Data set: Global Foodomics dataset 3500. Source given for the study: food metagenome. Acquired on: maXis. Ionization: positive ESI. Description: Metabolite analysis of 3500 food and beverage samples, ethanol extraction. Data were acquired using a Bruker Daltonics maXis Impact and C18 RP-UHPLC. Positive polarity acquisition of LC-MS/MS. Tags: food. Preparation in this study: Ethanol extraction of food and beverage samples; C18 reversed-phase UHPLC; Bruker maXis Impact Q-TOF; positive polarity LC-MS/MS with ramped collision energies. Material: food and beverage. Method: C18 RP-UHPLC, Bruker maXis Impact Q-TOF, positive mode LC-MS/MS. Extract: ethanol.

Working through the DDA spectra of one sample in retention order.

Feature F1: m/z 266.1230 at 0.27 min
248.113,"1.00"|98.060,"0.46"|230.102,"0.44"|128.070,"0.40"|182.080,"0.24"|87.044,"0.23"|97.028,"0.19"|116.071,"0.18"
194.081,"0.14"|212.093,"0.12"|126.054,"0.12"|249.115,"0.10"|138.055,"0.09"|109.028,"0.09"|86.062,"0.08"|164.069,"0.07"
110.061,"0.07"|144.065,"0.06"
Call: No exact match. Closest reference: a known compound, O=CC(NCC(O)C(O)CO)C(O)C(O)C(O)CO ([M+H]+ 284.1340), shifted by -18.0106 (-H2O). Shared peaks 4, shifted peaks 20. Ion formula C10H20NO7+. The scaffold is a hypothesis.
Peak assignments: 87.044 C4H7O2+ (loss of C6H13NO5); 97.028 C5H5O2+ (loss of C5H15NO5); 98.060 C5H8NO+ (loss of C5H12O6); 109.028 C6H5O2+ (loss of C4H15NO5); 110.061 C6H8NO+ (loss of C4H12O6); 116.071 C5H10NO2+ (loss of C5H10O5); 126.054 C6H8NO2+ (loss of C4H12O5); 128.070 C6H10NO2+ (loss of C4H10O5); 138.055 C7H8NO2+ (loss of C3H12O5); 144.065 C6H10NO3+ (loss of C4H10O4); 164.069 C9H10NO2+ (loss of CH10O5); 182.080 C9H12NO3+ (loss of CH8O4); 194.081 C10H12NO3+ (loss of H8O4); 212.093 C10H14NO4+ (loss of 3 H2O); 230.102 C10H16NO5+ (loss of 2 H2O); 248.113 C10H18NO6+ (loss of H2O)

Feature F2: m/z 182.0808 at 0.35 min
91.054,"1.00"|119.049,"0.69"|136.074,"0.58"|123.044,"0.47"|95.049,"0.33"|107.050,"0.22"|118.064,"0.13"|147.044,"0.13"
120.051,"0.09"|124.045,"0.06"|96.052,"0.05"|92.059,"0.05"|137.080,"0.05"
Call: Tyrosine, C9H11NO3, [M+H]+, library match (level 2). SMILES C(=O)(O)C(N)Cc1ccc(O)cc1. Class: Organic acids and derivatives / Carboxylic acids and derivatives.
Peak assignments: 91.054 C7H7+ benzyl/tropylium; 95.049 C6H7O+ (loss of C3H5NO2); 118.064 C8H8N+ (loss of CH2O2 + H2O); 119.049 C8H7O+ (loss of CH5NO2); 123.044 C7H7O2+ (loss of C2H5NO); 147.044 C9H7O2+ (loss of H2O + NH3)

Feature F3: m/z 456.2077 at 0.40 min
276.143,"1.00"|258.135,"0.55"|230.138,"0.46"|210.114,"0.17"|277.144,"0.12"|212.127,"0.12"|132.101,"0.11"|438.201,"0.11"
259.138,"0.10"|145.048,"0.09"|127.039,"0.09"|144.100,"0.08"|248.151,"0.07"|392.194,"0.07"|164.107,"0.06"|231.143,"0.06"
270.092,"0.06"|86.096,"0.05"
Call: Ion C18H34NO12+, likely [M+H]+ of C18H33NO12; structure open. Confidence 0.98.
Peak assignments: 86.096 C5H12N+; 127.039 C6H7O3+; 132.101 C6H14NO2+; 164.107 C10H14NO+; 212.127 C11H18NO3+; 230.138 C11H20NO4+; 258.135 C12H20NO5+ (loss of C6H14O7); 276.143 C12H22NO6+ (loss of C6H12O6); 277.144 C16H21O4+ (loss of C2H13NO8)
Ranked candidates for C18H33NO12 [M+H]+: CC(C)CC(NCC1(O)OCC(O)C(OC2OC(CO)C(O)C(O)C2O)C1O)C(=O)O 0.23; CC(C)CC(NCC1(O)OC(CO)C(OC2OC(CO)C(O)C(O)C2O)C1O)C(=O)O 0.13; none of these 0.64

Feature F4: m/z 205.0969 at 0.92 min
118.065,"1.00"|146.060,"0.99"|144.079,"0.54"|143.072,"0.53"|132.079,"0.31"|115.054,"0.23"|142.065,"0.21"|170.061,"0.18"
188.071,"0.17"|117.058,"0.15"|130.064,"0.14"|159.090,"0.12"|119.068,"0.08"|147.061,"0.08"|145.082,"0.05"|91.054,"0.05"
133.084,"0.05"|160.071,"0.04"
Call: [M+H]+ of Tryptophan (C11H12N2O2); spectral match. NC(Cc1c[nH]c2ccccc12)C(=O)O. Class: Organoheterocyclic compounds > Indoles and derivatives.
Peak assignments: 91.054 C7H7+ (loss of C4H6N2O2); 115.054 C9H7+ (loss of C2H6N2O2); 118.065 C8H8N+ (loss of C3H5NO2); 130.064 C9H8N+ indolylmethyl (quinolinium); 142.065 C10H8N+ (loss of CH5NO2); 143.072 C10H9N+•; 146.060 C9H8NO+ (loss of C2H5NO); 188.071 C11H10NO2+ (loss of NH3)

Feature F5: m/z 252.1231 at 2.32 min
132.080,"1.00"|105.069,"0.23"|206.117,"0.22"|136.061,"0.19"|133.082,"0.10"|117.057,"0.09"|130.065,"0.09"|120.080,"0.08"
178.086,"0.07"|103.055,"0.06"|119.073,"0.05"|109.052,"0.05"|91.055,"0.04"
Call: Ion C13H18NO4+, likely [M+H]+ of C13H17NO4; structure open. Likely class: Carboxylic acids and derivatives. Confidence 0.98.
Peak assignments: 105.069 C8H9+ (loss of C5H9NO4); 120.080 C8H10N+ (loss of C5H8O4); 130.065 C9H8N+ (loss of C4H10O4); 132.080 C9H10N+ (loss of C4H8O4); 136.061 C4H10NO4+ (loss of C9H8); 178.086 C10H12NO2+ (loss of C3H6O2); 206.117 C12H16NO2+ (loss of CH2O2)
Ranked candidates for C13H17NO4 [M+H]+: 2-[(2-ethoxy-2-oxoethyl)amino]-3-phenylpropanoic acid, CCOC(=O)CNC(Cc1ccccc1)C(=O)O 0.21; none of these 0.79

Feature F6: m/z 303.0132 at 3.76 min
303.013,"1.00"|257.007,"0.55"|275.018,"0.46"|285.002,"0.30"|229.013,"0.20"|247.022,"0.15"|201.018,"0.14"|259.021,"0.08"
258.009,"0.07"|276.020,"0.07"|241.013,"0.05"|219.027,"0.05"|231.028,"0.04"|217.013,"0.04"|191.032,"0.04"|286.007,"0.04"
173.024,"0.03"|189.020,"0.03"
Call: Ellagic acid, C14H6O8, [M+H]+, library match (level 2). SMILES O=c1oc2c(O)c(O)cc3c(=O)oc4c(O)c(O)cc1c4c23 Regioisomers cannot be ruled out by MS2. (Phenylpropanoids and polyketides / Tannins).
Peak assignments: 219.027 C11H7O5+ (loss of C3O3); 231.028 C12H7O5+ (loss of C2O3); 247.022 C12H7O6+ (loss of C2O2); 275.018 C13H7O7+ (loss of CO); 303.013 precursor

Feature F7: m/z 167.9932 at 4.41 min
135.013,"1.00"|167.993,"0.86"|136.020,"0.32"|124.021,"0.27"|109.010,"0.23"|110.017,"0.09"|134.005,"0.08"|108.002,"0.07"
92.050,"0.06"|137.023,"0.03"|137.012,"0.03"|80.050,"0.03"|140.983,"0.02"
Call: 2-Mercaptobenzothiazole, C7H5NS2, [M+H]+, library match (level 2). SMILES c1cccc2[nH]c(=S)sc12. Belongs to Organoheterocyclic compounds / Benzothiazoles.
Peak assignments: 92.050 C6H6N+ (loss of CS2); 109.010 C6H5S+ (loss of CHNS); 124.021 C6H6NS+ (loss of CS); 135.013 C7H5NS+•; 136.020 C7H6NS+ (loss of S); 167.993 precursor

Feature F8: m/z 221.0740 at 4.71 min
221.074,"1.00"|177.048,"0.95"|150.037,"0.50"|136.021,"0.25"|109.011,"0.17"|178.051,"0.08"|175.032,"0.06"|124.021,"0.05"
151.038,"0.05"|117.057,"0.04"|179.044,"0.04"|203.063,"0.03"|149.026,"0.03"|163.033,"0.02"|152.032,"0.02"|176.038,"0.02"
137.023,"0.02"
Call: [M+H]+ of 2-(4-Morpholinyl)benzothiazole (C11H12N2OS); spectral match. c1ccc2sc(N3CCOCC3)nc2c1. Compound class: Organoheterocyclic compounds > Benzothiazoles.
Peak assignments: 124.021 C6H6NS+ (loss of C5H7NO); 136.021 C7H6NS+ (loss of C4H7NO); 150.037 C8H8NS+ (loss of C3H5NO); 163.033 C8H7N2S+ (loss of C3H6O); 175.032 C9H7N2S+ (loss of C2H6O); 177.048 C9H9N2S+ (loss of C2H4O); 203.063 C11H11N2S+ (loss of H2O); 221.074 precursor

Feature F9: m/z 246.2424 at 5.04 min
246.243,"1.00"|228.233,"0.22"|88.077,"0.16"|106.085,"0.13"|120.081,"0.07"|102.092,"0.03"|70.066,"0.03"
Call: Ion formula C14H32NO2+; adduct and structure open. Confidence 1.00.
Peak assignments: 228.233 C14H30NO+ (loss of H2O); 246.243 precursor

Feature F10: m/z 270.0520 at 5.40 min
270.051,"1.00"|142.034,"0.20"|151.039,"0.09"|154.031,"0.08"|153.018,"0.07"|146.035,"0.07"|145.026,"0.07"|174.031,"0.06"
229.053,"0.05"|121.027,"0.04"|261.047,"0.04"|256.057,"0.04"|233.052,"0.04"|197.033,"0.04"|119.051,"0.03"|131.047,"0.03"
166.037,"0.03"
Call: Best formula C8H10F3N3O2S as [M+H]+; not identified further.
Peak assignments: 121.027 C7H5O2+ (loss of CH6F3N3S); 131.047 C7H5N3+•; 145.026 C7H4F3+ (loss of CH7N3O2S); 151.039 C6H9F2S+ (loss of C2H2FN3O2); 153.018 C5H7F2OS+ (loss of C3H4FN3O); 154.031 C7H8NOS+ (loss of CH3F3N2O); 270.051 precursor

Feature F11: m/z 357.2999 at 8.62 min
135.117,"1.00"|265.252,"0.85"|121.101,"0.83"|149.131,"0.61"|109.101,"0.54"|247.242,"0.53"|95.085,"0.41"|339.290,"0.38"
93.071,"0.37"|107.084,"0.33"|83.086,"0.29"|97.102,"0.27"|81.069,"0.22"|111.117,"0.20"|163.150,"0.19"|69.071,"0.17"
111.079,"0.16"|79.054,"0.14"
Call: MG 18:1, C21H40O4, [M+H]+ (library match). Double-bond position and branching are not determined. Class: monoacylglycerol.
Peak assignments: 81.069 C6H9+; 83.086 C6H11+; 93.071 C7H9+; 95.085 C7H11+; 97.102 C7H13+; 109.101 C8H13+; 111.079 C7H11O+; 111.117 C8H15+; 121.101 C9H13+; 135.117 C10H15+; 149.131 C11H17+; 247.242 C18H31+ (loss of C3H10O4); 265.252 C18H33O+ (loss of C3H8O3); 339.290 C21H39O3+ (loss of H2O)

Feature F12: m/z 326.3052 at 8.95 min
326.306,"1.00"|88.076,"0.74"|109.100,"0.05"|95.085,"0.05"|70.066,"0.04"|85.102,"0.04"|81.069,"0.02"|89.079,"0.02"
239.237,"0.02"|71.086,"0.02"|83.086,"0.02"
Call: Ion formula C20H40NO2+; adduct and structure open. Confidence 1.00.
Peak assignments: 85.102 C6H13+; 88.076 C4H10NO+; 95.085 C7H11+; 109.100 C8H13+; 326.306 precursor

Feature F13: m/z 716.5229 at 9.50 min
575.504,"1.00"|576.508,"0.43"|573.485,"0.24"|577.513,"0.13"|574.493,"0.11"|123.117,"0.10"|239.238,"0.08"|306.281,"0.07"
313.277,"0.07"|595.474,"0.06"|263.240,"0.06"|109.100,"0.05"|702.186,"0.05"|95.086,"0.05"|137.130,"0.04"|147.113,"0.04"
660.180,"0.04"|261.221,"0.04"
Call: Lipid: PE 34:2 (C39H74NO8P, [M+H]+).
Peak assignments: 95.086 C7H11+; 109.100 C8H13+; 123.117 C9H15+; 239.238 C16H31O+; 573.485 C37H65O4+ (loss of C2H10NO4P); 574.493 C33H69NO4P+ (loss of C6H6O4); 575.504 C37H67O4+ (loss of C2H8NO4P)

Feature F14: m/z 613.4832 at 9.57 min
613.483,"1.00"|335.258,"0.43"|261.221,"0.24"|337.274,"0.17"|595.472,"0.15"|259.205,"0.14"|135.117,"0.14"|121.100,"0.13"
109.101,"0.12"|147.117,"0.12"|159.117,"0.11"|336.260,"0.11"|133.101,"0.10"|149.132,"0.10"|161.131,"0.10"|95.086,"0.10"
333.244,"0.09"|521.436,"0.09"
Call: Ion C39H65O5+, likely [M+H]+ of C39H64O5; structure open. Likely class: Glycerolipids. Confidence 0.95.
Peak assignments: 95.086 C7H11+; 109.101 C8H13+; 121.100 C9H13+; 133.101 C10H13+; 135.117 C10H15+; 147.117 C11H15+; 149.132 C11H17+; 159.117 C12H15+; 161.131 C12H17+; 259.205 C18H27O+; 261.221 C18H29O+; 335.258 C21H35O3+; 337.274 C21H37O3+; 521.436 C36H57O2+ (loss of C3H8O3); 595.472 C39H63O4+ (loss of H2O); 613.483 precursor

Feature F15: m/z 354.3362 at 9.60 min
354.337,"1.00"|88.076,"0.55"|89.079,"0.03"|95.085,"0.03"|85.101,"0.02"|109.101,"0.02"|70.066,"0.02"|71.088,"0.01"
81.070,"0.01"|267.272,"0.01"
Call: Ion C22H44NO2+, likely [M+H]+ of C22H43NO2; structure open. Confidence 0.90.
Peak assignments: 85.101 C6H13+; 88.076 C4H10NO+; 95.085 C7H11+; 354.337 precursor
Ranked candidates for C22H43NO2 [M+H]+: 1-morpholin-4-yloctadecan-1-one, CCCCCCCCCCCCCCCCCC(=O)N1CCOCC1 0.27; none of these 0.73

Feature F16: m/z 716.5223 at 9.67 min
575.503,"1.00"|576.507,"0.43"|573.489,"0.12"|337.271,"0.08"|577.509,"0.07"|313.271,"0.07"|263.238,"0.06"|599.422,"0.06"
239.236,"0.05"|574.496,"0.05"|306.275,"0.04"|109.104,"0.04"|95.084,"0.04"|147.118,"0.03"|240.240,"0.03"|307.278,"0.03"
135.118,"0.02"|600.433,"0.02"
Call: [M+H]+ of PE 34:2, C39H74NO8P (rule-based lipid annotation).
Peak assignments: 239.236 C16H31O+; 337.271 C21H37O3+; 573.489 C37H65O4+ (loss of C2H10NO4P); 574.496 C33H69NO4P+ (loss of C6H6O4); 575.503 C37H67O4+ (loss of C2H8NO4P); 599.422 C37H60O4P+ (loss of C2H15NO4)

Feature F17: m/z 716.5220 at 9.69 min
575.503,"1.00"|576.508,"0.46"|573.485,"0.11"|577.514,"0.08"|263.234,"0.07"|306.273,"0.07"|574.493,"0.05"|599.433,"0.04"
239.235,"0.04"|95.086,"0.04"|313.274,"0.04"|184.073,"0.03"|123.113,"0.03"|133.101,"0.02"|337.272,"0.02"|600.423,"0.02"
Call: PE 34:2, C39H74NO8P, [M+H]+; phosphatidylethanolamine by its class-specific fragments.
Peak assignments: 573.485 C37H65O4+ (loss of C2H10NO4P); 574.493 C33H69NO4P+ (loss of C6H6O4); 575.503 C37H67O4+ (loss of C2H8NO4P)

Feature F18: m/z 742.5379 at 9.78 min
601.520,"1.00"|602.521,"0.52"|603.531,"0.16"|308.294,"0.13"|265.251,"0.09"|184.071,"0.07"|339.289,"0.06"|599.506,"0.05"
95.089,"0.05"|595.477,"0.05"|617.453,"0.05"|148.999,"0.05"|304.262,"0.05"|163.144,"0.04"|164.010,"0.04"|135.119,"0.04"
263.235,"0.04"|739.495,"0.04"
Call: Ion formula C41H77NO8P+; adduct and structure open. Likely class: Glycerophospholipids. Confidence 1.00.
Peak assignments: 148.999 C4H6O4P+; 164.010 C4H7NO4P+; 265.251 C18H33O+; 304.262 C20H34NO+; 308.294 C20H38NO+; 339.289 C21H39O3+; 601.520 C39H69O4+ (loss of C2H8NO4P); 603.531 C39H71O4+ (loss of C2H6NO4P); 617.453 C34H66O7P+ (loss of C7H11NO)

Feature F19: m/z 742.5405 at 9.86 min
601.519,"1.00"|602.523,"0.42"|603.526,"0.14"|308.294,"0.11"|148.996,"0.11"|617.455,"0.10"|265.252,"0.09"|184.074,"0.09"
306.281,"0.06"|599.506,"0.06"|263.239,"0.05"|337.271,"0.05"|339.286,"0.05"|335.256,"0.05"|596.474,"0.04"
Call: Ion formula C41H77NO8P+; adduct and structure open. Likely class: Glycerophospholipids. Confidence 1.00.
Peak assignments: 184.074 C5H15NO4P+; 265.252 C18H33O+; 308.294 C20H38NO+; 335.256 C21H35O3+; 337.271 C21H37O3+; 601.519 C39H69O4+ (loss of C2H8NO4P); 617.455 C34H66O7P+ (loss of C7H11NO)

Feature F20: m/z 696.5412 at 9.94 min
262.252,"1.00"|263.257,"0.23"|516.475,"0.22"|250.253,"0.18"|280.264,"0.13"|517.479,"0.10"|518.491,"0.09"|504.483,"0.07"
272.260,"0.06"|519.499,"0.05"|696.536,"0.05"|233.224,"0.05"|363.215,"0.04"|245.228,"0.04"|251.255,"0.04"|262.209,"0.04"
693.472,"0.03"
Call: Ion C40H74NO8+, likely [M+H]+ of C40H73NO8; structure open. Likely class: Sphingolipids. Confidence 0.99.
Peak assignments: 250.253 C17H32N+; 262.252 C18H32N+; 280.264 C18H34NO+; 363.215 C21H31O5+; 516.475 C34H62NO2+ (loss of C6H12O6); 518.491 C34H64NO2+ (loss of C6H10O6); 696.536 precursor

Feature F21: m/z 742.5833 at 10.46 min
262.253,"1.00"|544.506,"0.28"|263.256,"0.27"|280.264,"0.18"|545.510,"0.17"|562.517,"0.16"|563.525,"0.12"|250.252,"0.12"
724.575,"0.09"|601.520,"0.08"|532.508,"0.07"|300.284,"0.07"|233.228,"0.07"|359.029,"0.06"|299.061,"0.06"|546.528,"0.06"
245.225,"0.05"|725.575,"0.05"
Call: Ion C42H80NO9+, likely [M+H]+ of C42H79NO9; structure open. Likely class: Sphingolipids. Confidence 0.98.
Peak assignments: 245.225 C18H29+; 250.252 C17H32N+; 262.253 C18H32N+; 280.264 C18H34NO+; 532.508 C35H66NO2+; 544.506 C36H66NO2+ (loss of C6H14O7); 562.517 C36H68NO3+ (loss of C6H12O6); 601.520 C39H69O4+ (loss of C3H11NO5); 724.575 C42H78NO8+ (loss of H2O)

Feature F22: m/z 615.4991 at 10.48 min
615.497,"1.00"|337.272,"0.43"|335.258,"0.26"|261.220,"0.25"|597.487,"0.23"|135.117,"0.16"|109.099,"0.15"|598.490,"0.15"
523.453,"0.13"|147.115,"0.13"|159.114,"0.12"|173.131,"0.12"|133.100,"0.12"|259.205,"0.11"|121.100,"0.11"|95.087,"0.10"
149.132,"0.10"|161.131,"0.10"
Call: Ion formula probably C39H67O5+.
Peak assignments: 121.100 C9H13+; 133.100 C10H13+; 135.117 C10H15+; 149.132 C11H17+; 173.131 C13H17+; 259.205 C18H27O+; 261.220 C18H29O+; 335.258 C21H35O3+; 337.272 C21H37O3+; 523.453 C36H59O2+ (loss of C3H8O3); 597.487 C39H65O4+ (loss of H2O); 615.497 precursor

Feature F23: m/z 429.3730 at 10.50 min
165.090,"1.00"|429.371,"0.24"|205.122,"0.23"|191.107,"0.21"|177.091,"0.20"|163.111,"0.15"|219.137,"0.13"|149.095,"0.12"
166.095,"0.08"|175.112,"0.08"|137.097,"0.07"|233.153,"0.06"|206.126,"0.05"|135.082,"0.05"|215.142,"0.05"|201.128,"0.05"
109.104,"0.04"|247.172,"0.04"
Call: Ion formula C29H49O2+; adduct and structure open. Likely class: Prenol lipids. Confidence 0.99.
Peak assignments: 137.097 C9H13O+; 149.095 C10H13O+; 163.111 C11H15O+; 165.090 C10H13O2+; 175.112 C12H15O+; 177.091 C11H13O2+; 191.107 C12H15O2+; 201.128 C14H17O+; 205.122 C13H17O2+; 215.142 C15H19O+; 219.137 C14H19O2+; 233.153 C15H21O2+ (loss of C14H28); 429.371 precursor

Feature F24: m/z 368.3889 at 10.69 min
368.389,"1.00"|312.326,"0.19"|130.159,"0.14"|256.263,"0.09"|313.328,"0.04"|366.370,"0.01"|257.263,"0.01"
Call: Ion C24H50NO+, likely [M+H]+ of C24H49NO; structure open. Likely class: Fatty Acyls. Confidence 0.99.
Peak assignments: 130.159 C8H20N+; 256.263 C16H34NO+ (loss of C8H16); 312.326 C20H42NO+ (loss of C4H8); 368.389 precursor
Ranked candidates for C24H49NO [M+H]+: N,N-dibutylhexadecanamide, CCCCCCCCCCCCCCCC(=O)N(CCCC)CCCC 0.29; CCCCCCCCCCCCCCCC(=O)N(CC(C)C)CC(C)C (in silico) 0.10; none of these 0.61

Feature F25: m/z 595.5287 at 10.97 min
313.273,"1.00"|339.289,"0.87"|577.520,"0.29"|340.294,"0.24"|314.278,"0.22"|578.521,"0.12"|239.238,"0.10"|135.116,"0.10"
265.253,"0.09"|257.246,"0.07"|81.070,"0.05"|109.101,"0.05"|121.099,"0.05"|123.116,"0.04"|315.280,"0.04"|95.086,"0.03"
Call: Ion formula probably C37H71O5+.
Peak assignments: 81.070 C6H9+; 109.101 C8H13+; 123.116 C9H15+; 135.116 C10H15+; 239.238 C16H31O+; 257.246 C16H33O2+; 265.253 C18H33O+; 313.273 C19H37O3+; 339.289 C21H39O3+; 577.520 C37H69O4+ (loss of H2O)

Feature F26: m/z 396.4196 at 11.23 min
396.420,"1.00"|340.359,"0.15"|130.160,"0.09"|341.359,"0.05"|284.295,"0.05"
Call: Ion C26H54NO+, likely [M+H]+ of C26H53NO; structure open. Likely class: Fatty Acyls. Confidence 0.97.
Peak assignments: 130.160 C8H20N+; 284.295 C18H38NO+ (loss of C8H16); 340.359 C22H46NO+ (loss of C4H8); 396.420 precursor
Ranked candidates for C26H53NO [M+H]+: N,N-dibutyloctadecanamide, CCCCCCCCCCCCCCCCCC(=O)N(CCCC)CCCC 0.24; N,N-bis(2-methylpropyl)octadecanamide, CCCCCCCCCCCCCCCCCC(=O)N(CC(C)C)CC(C)C 0.21; N,N-di(butan-2-yl)octadecanamide, CCCCCCCCCCCCCCCCCC(=O)N(C(C)CC)C(C)CC 0.04; none of these 0.51

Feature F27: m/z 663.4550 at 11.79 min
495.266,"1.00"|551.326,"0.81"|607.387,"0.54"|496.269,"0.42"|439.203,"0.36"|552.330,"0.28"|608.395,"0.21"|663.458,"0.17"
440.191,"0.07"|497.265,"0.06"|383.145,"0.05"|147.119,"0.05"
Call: [M+H]+ of Tris(2,4-di-tert-butylphenyl)phosphate (C42H63O4P); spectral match. CC(C)(C)c1ccc(OP(=O)(Oc2ccc(C(C)(C)C)cc2C(C)(C)C)Oc2ccc(C(C)(C)C)cc2C(C)(C)C)c(C(C)(C)C)c1. Compound class: Organic phosphoric acids and derivatives.
Peak assignments: 439.203 C26H32O4P+; 495.266 C30H40O4P+ (loss of C12H24); 551.326 C34H48O4P+ (loss of C8H16); 607.387 C38H56O4P+ (loss of C4H8); 608.395 C38H57O4P+•; 663.458 precursor
